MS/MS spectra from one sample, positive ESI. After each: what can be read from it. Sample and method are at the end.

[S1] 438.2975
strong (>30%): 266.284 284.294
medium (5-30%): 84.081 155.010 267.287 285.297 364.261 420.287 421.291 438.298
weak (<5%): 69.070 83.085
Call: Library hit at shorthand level: LPE O-16:1 | C21H44NO6P | [M+H]+. (ether lysophosphatidylethanolamine). Observed at 5.2 min.
Peak formulas, by exact mass: 438.298 precursor; 420.287 C21H43NO5P+ loss of H2O; 364.261 C18H39NO4P+ loss of C3H6O2; 284.294 C18H38NO+ loss of C3H7O5P; 266.284 C18H36N+ loss of C3H9O6P; 155.010 C3H8O5P+; 84.081 C5H10N+; 83.085 C6H11+

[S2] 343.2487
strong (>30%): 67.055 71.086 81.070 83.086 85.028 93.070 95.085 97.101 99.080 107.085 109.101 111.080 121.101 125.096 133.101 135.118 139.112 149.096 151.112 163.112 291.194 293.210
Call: Best ion formula, uncertain: C19H35O5+. Observed at 4.4 min.
Peak formulas, by exact mass: 293.210 C18H29O3+ loss of CH6O2; 291.194 C18H27O3+ loss of CH8O2; 163.112 C11H15O+ loss of C8H20O4; 151.112 C10H15O+ loss of C9H20O4; 139.112 C9H15O+; 133.101 C10H13+; 111.080 C7H11O+; 109.101 C8H13+; 107.085 C8H11+; 99.080 C6H11O+; 97.101 C7H13+; 95.085 C7H11+; 93.070 C7H9+; 85.028 C4H5O2+; 83.086 C6H11+; 81.070 C6H9+; 71.086 C5H11+; 67.055 C5H7+

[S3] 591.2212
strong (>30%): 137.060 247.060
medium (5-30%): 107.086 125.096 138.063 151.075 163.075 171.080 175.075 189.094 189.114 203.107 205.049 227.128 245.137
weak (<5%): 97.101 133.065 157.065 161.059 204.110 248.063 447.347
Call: Unassigned. Observed at 4.8 min.

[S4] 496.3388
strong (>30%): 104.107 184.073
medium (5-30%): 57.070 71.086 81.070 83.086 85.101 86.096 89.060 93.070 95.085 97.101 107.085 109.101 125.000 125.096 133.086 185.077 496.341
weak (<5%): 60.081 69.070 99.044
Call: [M+H]+ of LPC 16:0, C24H50NO7P (rule-based lipid annotation). Observed at 5.5 min.
Peak formulas, by exact mass: 496.341 precursor; 184.073 C5H15NO4P+; 125.000 C2H6O4P+; 109.101 C8H13+; 107.085 C8H11+; 104.107 C5H14NO+; 99.044 C5H7O2+; 97.101 C7H13+; 95.085 C7H11+; 93.070 C7H9+; 86.096 C5H12N+; 85.101 C6H13+; 83.086 C6H11+; 81.070 C6H9+; 71.086 C5H11+; 69.070 C5H9+; 60.081 C3H10N+; 57.070 C4H9+

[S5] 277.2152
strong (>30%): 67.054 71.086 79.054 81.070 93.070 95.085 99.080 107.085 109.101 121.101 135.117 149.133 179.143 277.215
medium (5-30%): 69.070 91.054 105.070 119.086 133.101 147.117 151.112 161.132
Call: Composition C18H29O2+; not identified further. Observed at 5.2 min.
Peak formulas, by exact mass: 277.215 precursor; 179.143 C12H19O+ loss of C6H10O; 161.132 C12H17+ loss of C6H12O2; 151.112 C10H15O+ loss of C8H14O; 149.133 C11H17+ loss of C7H12O2; 147.117 C11H15+ loss of C7H14O2; 135.117 C10H15+ loss of C8H14O2; 133.101 C10H13+ loss of C8H16O2; 119.086 C9H11+ loss of C9H18O2; 109.101 C8H13+ loss of C10H16O2; 107.085 C8H11+ loss of C10H18O2; 105.070 C8H9+ loss of C10H20O2; 99.080 C6H11O+ loss of C12H18O; 95.085 C7H11+ loss of C11H18O2; 93.070 C7H9+ loss of C11H20O2; 91.054 C7H7+ loss of C11H22O2; 81.070 C6H9+ loss of C12H20O2; 79.054 C6H7+ loss of C12H22O2; 71.086 C5H11+; 69.070 C5H9+; 67.054 C5H7+

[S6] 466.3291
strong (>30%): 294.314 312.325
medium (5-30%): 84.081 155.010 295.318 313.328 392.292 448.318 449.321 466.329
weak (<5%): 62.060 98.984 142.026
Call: Composition C23H49NO6P+; not identified further. Likely class: Glycerophospholipids. Observed at 5.4 min.
Peak formulas, by exact mass: 466.329 precursor; 448.318 C23H47NO5P+ loss of H2O; 392.292 C20H43NO4P+ loss of C3H6O2; 312.325 C20H42NO+ loss of C3H7O5P; 294.314 C20H40N+ loss of C3H9O6P; 155.010 C3H8O5P+; 84.081 C5H10N+; 62.060 C2H8NO+

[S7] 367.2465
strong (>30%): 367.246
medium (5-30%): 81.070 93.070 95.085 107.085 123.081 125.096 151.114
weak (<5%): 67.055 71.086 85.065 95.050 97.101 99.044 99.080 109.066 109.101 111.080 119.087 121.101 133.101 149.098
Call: Composition C21H35O5+; not identified further. Observed at 4.7 min.
Peak formulas, by exact mass: 367.246 precursor; 133.101 C10H13+; 111.080 C7H11O+; 109.101 C8H13+; 109.066 C7H9O+; 107.085 C8H11+; 99.080 C6H11O+; 99.044 C5H7O2+; 97.101 C7H13+; 95.085 C7H11+; 95.050 C6H7O+; 93.070 C7H9+; 85.065 C5H9O+; 81.070 C6H9+; 71.086 C5H11+; 67.055 C5H7+

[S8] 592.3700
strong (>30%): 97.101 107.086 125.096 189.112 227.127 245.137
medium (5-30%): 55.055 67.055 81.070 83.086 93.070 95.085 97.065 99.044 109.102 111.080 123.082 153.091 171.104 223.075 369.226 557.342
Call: Likely formula C29H50O11 ([M+NH4]+, ion C29H54NO11+). Observed at 4.9 min.
Peak formulas, by exact mass: 369.226 C20H33O6+; 245.137 C12H21O5+; 227.127 C12H19O4+; 223.075 C15H11O2+; 189.112 C9H17O4+; 153.091 C9H13O2+; 111.080 C7H11O+; 109.102 C8H13+; 107.086 C8H11+; 99.044 C5H7O2+; 97.101 C7H13+; 97.065 C6H9O+; 95.085 C7H11+; 93.070 C7H9+; 83.086 C6H11+; 81.070 C6H9+; 67.055 C5H7+; 55.055 C4H7+

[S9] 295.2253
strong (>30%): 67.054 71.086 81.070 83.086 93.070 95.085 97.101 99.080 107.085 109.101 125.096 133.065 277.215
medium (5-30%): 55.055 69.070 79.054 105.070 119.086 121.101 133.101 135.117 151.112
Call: Composition C18H31O3+; not identified further. Observed at 4.7 min.
Peak formulas, by exact mass: 277.215 C18H29O2+ loss of H2O; 151.112 C10H15O+ loss of C8H16O2; 135.117 C10H15+ loss of C8H16O3; 133.101 C10H13+ loss of C8H18O3; 133.065 C9H9O+ loss of C9H22O2; 119.086 C9H11+ loss of C9H20O3; 109.101 C8H13+ loss of C10H18O3; 107.085 C8H11+ loss of C10H20O3; 105.070 C8H9+ loss of C10H22O3; 99.080 C6H11O+ loss of C12H20O2; 97.101 C7H13+ loss of C11H18O3; 95.085 C7H11+; 93.070 C7H9+; 83.086 C6H11+; 81.070 C6H9+; 79.054 C6H7+; 71.086 C5H11+; 69.070 C5H9+; 67.054 C5H7+; 55.055 C4H7+

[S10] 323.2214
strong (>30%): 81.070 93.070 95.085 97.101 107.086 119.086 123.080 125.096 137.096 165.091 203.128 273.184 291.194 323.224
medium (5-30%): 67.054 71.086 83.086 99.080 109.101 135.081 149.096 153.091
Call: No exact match. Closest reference: FA 18:3;O2 ([M+H-H2O]+ 293.2111), shifted by +30.0106 (+CH2O). That gives C19H31O4+. Treat the relationship as a lead only. Observed at 4.6 min.
Peak formulas, by exact mass: 323.224 precursor; 165.091 C10H13O2+ loss of C9H18O2; 153.091 C9H13O2+ loss of C10H18O2; 137.096 C9H13O+ loss of C10H18O3; 135.081 C9H11O+ loss of C10H20O3; 119.086 C9H11+; 109.101 C8H13+; 107.086 C8H11+; 99.080 C6H11O+; 97.101 C7H13+; 95.085 C7H11+; 93.070 C7H9+; 83.086 C6H11+; 81.070 C6H9+; 67.054 C5H7+

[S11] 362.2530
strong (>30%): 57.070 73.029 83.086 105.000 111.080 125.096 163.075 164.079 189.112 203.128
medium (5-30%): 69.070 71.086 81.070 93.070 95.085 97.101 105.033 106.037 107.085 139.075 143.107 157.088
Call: Composition C18H36NO6+; not identified further. Observed at 5.2 min.
Peak formulas, by exact mass: 203.128 C10H19O4+ loss of C8H17NO2; 189.112 C9H17O4+ loss of C9H19NO2; 163.075 C10H11O2+ loss of C8H25NO4; 143.107 C8H15O2+; 139.075 C8H11O2+; 111.080 C7H11O+; 107.085 C8H11+; 105.033 C7H5O+; 97.101 C7H13+; 95.085 C7H11+; 93.070 C7H9+; 83.086 C6H11+; 81.070 C6H9+; 73.029 C3H5O2+; 71.086 C5H11+; 69.070 C5H9+; 57.070 C4H9+

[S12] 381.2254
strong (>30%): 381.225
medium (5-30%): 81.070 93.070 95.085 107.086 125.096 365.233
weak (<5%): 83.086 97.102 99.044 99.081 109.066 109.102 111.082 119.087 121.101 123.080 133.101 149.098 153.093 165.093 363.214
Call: Likely formula C19H34O6 ([M+Na]+, ion C19H34NaO6+). Another ion of the same compound would help confirm this. Observed at 4.4 min.
Peak formulas, by exact mass: 381.225 precursor; 363.214 C19H32NaO5+ loss of H2O; 133.101 C10H13+; 119.087 C9H11+; 111.082 C7H11O+; 109.102 C8H13+; 109.066 C7H9O+; 107.086 C8H11+; 99.081 C6H11O+; 99.044 C5H7O2+; 97.102 C7H13+; 95.085 C7H11+; 93.070 C7H9+; 83.086 C6H11+; 81.070 C6H9+

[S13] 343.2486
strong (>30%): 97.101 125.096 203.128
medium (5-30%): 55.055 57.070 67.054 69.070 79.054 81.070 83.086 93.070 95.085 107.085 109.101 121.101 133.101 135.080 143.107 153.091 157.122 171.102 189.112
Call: Likely formula C19H34O5 ([M+H]+, ion C19H35O5+). Observed at 4.9 min.
Peak formulas, by exact mass: 203.128 C10H19O4+ loss of C9H16O; 189.112 C9H17O4+ loss of C10H18O; 171.102 C9H15O3+ loss of C10H20O2; 157.122 C9H17O2+ loss of C10H18O3; 153.091 C9H13O2+ loss of C10H22O3; 143.107 C8H15O2+; 135.080 C9H11O+; 133.101 C10H13+; 109.101 C8H13+; 107.085 C8H11+; 97.101 C7H13+; 95.085 C7H11+; 93.070 C7H9+; 83.086 C6H11+; 81.070 C6H9+; 79.054 C6H7+; 69.070 C5H9+; 67.054 C5H7+; 57.070 C4H9+; 55.055 C4H7+

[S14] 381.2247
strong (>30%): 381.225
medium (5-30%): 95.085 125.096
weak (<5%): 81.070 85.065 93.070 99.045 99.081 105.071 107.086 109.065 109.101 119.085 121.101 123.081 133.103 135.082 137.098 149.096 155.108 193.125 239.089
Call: Likely formula C19H34O6 ([M+Na]+, ion C19H34NaO6+). Another ion of the same compound would help confirm this. Observed at 4.5 min.
Peak formulas, by exact mass: 381.225 precursor; 239.089 C10H16NaO5+ loss of C9H18O; 119.085 C9H11+; 109.101 C8H13+; 109.065 C7H9O+; 107.086 C8H11+; 105.071 C8H9+; 99.081 C6H11O+; 99.045 C5H7O2+; 95.085 C7H11+; 93.070 C7H9+; 85.065 C5H9O+; 81.070 C6H9+

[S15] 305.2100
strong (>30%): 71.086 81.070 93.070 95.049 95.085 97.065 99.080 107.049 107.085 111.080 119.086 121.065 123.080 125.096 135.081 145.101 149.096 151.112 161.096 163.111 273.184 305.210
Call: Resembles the [M+H-H2O]+ spectrum of FA 18:3;O2 (m/z 293.2111); the precursor differs by +C. That gives C19H29O3+. The link is tentative. Observed at 4.8 min.
Peak formulas, by exact mass: 305.210 precursor; 163.111 C11H15O+ loss of C8H14O2; 161.096 C11H13O+ loss of C8H16O2; 145.101 C11H13+ loss of C8H16O3; 135.081 C9H11O+ loss of C10H18O2; 121.065 C8H9O+ loss of C11H20O2; 119.086 C9H11+ loss of C10H18O3; 111.080 C7H11O+ loss of C12H18O2; 107.085 C8H11+ loss of C11H18O3; 107.049 C7H7O+ loss of C12H22O2; 99.080 C6H11O+; 97.065 C6H9O+; 95.085 C7H11+; 95.049 C6H7O+; 93.070 C7H9+; 81.070 C6H9+; 71.086 C5H11+

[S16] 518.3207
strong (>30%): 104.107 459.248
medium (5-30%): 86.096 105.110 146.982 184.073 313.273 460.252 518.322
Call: C24H50NO7P, seen as [M+Na]+: LPC 16:0. Class: lysophosphatidylcholine. Observed at 5.1 min.
Peak formulas, by exact mass: 518.322 precursor; 459.248 C21H41NaO7P+ loss of C3H9N; 313.273 C19H37O3+; 146.982 C2H5NaO4P+; 104.107 C5H14NO+; 86.096 C5H12N+

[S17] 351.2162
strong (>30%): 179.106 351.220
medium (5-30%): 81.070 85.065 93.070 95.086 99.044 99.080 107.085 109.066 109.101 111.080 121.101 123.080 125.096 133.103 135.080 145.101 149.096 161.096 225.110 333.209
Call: No annotation. Observed at 4.2 min.

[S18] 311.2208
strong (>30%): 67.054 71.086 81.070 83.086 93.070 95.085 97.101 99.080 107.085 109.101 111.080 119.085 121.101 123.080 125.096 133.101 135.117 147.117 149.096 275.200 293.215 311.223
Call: Composition C18H31O4+; not identified further. Likely class: Fatty Acyls. Observed at 4.4 min.
Peak formulas, by exact mass: 311.223 precursor; 275.200 C18H27O2+ loss of 2 H2O; 147.117 C11H15+ loss of C7H16O4; 135.117 C10H15+ loss of C8H16O4; 133.101 C10H13+ loss of C8H18O4; 119.085 C9H11+ loss of C9H20O4; 111.080 C7H11O+; 109.101 C8H13+; 107.085 C8H11+; 99.080 C6H11O+; 97.101 C7H13+; 95.085 C7H11+; 93.070 C7H9+; 83.086 C6H11+; 81.070 C6H9+; 71.086 C5H11+; 67.054 C5H7+

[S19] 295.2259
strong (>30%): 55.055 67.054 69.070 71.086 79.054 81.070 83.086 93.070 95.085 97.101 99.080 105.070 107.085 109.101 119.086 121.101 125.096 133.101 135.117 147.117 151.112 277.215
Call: Composition C18H31O3+; not identified further. Likely class: Fatty Acyls. Observed at 4.9 min.
Peak formulas, by exact mass: 277.215 C18H29O2+ loss of H2O; 151.112 C10H15O+ loss of C8H16O2; 147.117 C11H15+ loss of C7H16O3; 135.117 C10H15+ loss of C8H16O3; 133.101 C10H13+ loss of C8H18O3; 119.086 C9H11+ loss of C9H20O3; 109.101 C8H13+ loss of C10H18O3; 107.085 C8H11+ loss of C10H20O3; 105.070 C8H9+ loss of C10H22O3; 99.080 C6H11O+ loss of C12H20O2; 97.101 C7H13+ loss of C11H18O3; 95.085 C7H11+; 93.070 C7H9+; 83.086 C6H11+; 81.070 C6H9+; 79.054 C6H7+; 71.086 C5H11+; 69.070 C5H9+; 67.054 C5H7+; 55.055 C4H7+

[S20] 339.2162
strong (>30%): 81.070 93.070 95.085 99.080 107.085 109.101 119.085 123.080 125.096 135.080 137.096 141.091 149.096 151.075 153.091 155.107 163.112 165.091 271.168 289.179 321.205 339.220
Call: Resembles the [M+H-H2O]+ spectrum of FA 18:3;O2 (m/z 293.2111); the precursor differs by +CH2O2. That gives C19H31O5+. The scaffold is a hypothesis. Observed at 4.2 min.
Peak formulas, by exact mass: 339.220 precursor; 321.205 C19H29O4+ loss of H2O; 165.091 C10H13O2+ loss of C9H18O3; 163.112 C11H15O+ loss of C8H16O4; 155.107 C9H15O2+ loss of C10H16O3; 153.091 C9H13O2+ loss of C10H18O3; 151.075 C9H11O2+ loss of C10H20O3; 141.091 C8H13O2+ loss of C11H18O3; 137.096 C9H13O+; 135.080 C9H11O+; 119.085 C9H11+; 109.101 C8H13+; 107.085 C8H11+; 95.085 C7H11+; 93.070 C7H9+; 81.070 C6H9+

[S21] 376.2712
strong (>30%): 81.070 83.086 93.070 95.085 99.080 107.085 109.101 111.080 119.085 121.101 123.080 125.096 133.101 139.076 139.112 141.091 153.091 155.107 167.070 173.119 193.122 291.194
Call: Composition C19H38NO6+; not identified further. Observed at 4.4 min.
Peak formulas, by exact mass: 291.194 C18H27O3+ loss of CH11NO3; 193.122 C12H17O2+ loss of C7H21NO4; 167.070 C9H11O3+; 155.107 C9H15O2+; 153.091 C9H13O2+; 141.091 C8H13O2+; 139.112 C9H15O+; 139.076 C8H11O2+; 133.101 C10H13+; 119.085 C9H11+; 111.080 C7H11O+; 109.101 C8H13+; 107.085 C8H11+; 99.080 C6H11O+; 95.085 C7H11+; 93.070 C7H9+; 83.086 C6H11+; 81.070 C6H9+

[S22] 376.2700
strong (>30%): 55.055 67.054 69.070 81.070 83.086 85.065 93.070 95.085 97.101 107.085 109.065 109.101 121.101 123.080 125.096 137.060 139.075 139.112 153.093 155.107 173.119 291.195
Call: Composition C19H38NO6+; not identified further. Observed at 4.6 min.
Peak formulas, by exact mass: 291.195 C18H27O3+ loss of CH11NO3; 155.107 C9H15O2+; 139.112 C9H15O+; 139.075 C8H11O2+; 137.060 C8H9O2+; 109.101 C8H13+; 109.065 C7H9O+; 107.085 C8H11+; 97.101 C7H13+; 95.085 C7H11+; 93.070 C7H9+; 85.065 C5H9O+; 83.086 C6H11+; 81.070 C6H9+; 69.070 C5H9+; 67.054 C5H7+; 55.055 C4H7+

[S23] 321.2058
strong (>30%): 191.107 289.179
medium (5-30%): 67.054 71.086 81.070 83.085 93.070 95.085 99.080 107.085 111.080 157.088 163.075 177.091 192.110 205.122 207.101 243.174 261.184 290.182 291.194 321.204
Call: Composition C19H29O4+; not identified further. Observed at 5.0 min.
Peak formulas, by exact mass: 321.204 precursor; 291.194 C18H27O3+ loss of CH2O; 289.179 C18H25O3+ loss of CH4O; 261.184 C17H25O2+ loss of C2H4O2; 243.174 C17H23O+ loss of C2H6O3; 207.101 C12H15O3+ loss of C7H14O; 205.122 C13H17O2+ loss of C6H12O2; 191.107 C12H15O2+ loss of C7H14O2; 177.091 C11H13O2+ loss of C8H16O2; 163.075 C10H11O2+ loss of C9H18O2; 111.080 C7H11O+; 107.085 C8H11+; 99.080 C6H11O+; 95.085 C7H11+; 93.070 C7H9+; 83.085 C6H11+; 81.070 C6H9+; 71.086 C5H11+; 67.054 C5H7+

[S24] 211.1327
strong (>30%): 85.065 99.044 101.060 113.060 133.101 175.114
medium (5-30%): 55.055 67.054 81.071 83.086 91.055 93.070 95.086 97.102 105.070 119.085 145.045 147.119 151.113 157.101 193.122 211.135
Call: Composition C12H19O3+; not identified further. Observed at 6.1 min.
Peak formulas, by exact mass: 211.135 precursor; 193.122 C12H17O2+ loss of H2O; 157.101 C12H13+ loss of 3 H2O; 133.101 C10H13+ loss of C2H6O3; 119.085 C9H11+ loss of C3H8O3; 113.060 C6H9O2+ loss of C6H10O; 105.070 C8H9+ loss of C4H10O3; 101.060 C5H9O2+ loss of C7H10O; 99.044 C5H7O2+ loss of C7H12O; 97.102 C7H13+ loss of C5H6O3; 95.086 C7H11+ loss of C5H8O3; 93.070 C7H9+ loss of C5H10O3; 91.055 C7H7+ loss of C5H12O3; 85.065 C5H9O+ loss of C7H10O2; 83.086 C6H11+ loss of C6H8O3; 81.071 C6H9+ loss of C6H10O3; 67.054 C5H7+ loss of C7H12O3; 55.055 C4H7+ loss of C8H12O3

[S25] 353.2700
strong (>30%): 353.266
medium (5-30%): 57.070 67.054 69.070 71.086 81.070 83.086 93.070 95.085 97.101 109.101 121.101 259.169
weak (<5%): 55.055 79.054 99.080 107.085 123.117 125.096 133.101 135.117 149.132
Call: C21H36O4, [M+H]+: MG 18:3 or an isomer (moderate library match). Double-bond position and branching are not determined. (monoacylglycerol). Observed at 5.3 min.
Peak formulas, by exact mass: 353.266 precursor; 149.132 C11H17+; 135.117 C10H15+; 133.101 C10H13+; 123.117 C9H15+; 109.101 C8H13+; 107.085 C8H11+; 99.080 C6H11O+; 97.101 C7H13+; 95.085 C7H11+; 93.070 C7H9+; 83.086 C6H11+; 81.070 C6H9+; 79.054 C6H7+; 69.070 C5H9+; 67.054 C5H7+; 57.070 C4H9+; 55.055 C4H7+

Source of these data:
Organism: Homo sapiens
Acquired on: Q Exactive
Preparation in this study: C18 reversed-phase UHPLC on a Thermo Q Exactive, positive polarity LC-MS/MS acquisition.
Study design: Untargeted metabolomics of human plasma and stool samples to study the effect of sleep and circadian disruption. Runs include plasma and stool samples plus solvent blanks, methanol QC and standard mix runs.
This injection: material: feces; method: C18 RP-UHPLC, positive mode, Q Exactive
Study: ONR HumanStudy
